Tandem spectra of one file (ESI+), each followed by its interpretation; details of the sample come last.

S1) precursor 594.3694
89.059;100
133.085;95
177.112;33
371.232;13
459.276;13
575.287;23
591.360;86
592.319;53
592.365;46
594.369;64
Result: Ion C25H56NO14+, likely [M+NH4]+ of C25H52O14; structure open. (p = 0.91). RT = 3.0 min.
Annotated peaks: 594.369 precursor; 133.085 C6H13O3+; 89.059 C4H9O2+

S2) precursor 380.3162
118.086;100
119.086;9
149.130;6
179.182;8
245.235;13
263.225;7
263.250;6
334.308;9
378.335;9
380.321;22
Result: Ion C23H42NO3+, likely [M+H]+ of C23H41NO3; structure open. Likely class: Carboxylic acids and derivatives. (p = 0.92). RT = 7.1 min.
Annotated peaks: 334.308 C22H40NO+; 118.086 C5H12NO2+

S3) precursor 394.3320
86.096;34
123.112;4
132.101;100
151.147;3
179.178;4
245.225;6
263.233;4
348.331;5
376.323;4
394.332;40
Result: The ion is C24H44NO3+. Likely class: Carboxylic acids and derivatives. (p = 1.00). RT = 7.3 min.
Annotated peaks: 394.332 precursor; 245.225 C18H29+; 179.178 C13H23+; 132.101 C6H14NO2+; 86.096 C5H12N+

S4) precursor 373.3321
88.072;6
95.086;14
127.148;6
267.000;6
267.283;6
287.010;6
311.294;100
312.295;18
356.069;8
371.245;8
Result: Ion C22H45O4+, likely [M+H]+ of C22H44O4; structure open. (p = 0.93). RT = 8.2 min.
Candidates for C22H44O4 [M+H]+, with the chance of each: 2-(2-hydroxyethoxy)ethyl octadecanoate, CCCCCCCCCCCCCCCCCC(=O)OCCOCCO: 54%; 2-(2-hydroxyethoxy)ethyl 16-methylheptadecanoate, CC(C)CCCCCCCCCCCCCCC(=O)OCCOCCO: 5%; other: 41%
Annotated peaks: 311.294 C20H39O2+; 127.148 C9H19+; 95.086 C7H11+

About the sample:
Species: Homo sapiens
Acquired on: maXis
Study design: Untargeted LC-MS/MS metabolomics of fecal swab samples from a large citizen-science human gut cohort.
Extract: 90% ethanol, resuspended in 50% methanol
Material: feces
Clinical group: unhealthy (not otherwise specified)
Project: AmericanGut3K dataset
Keywords: Fecal
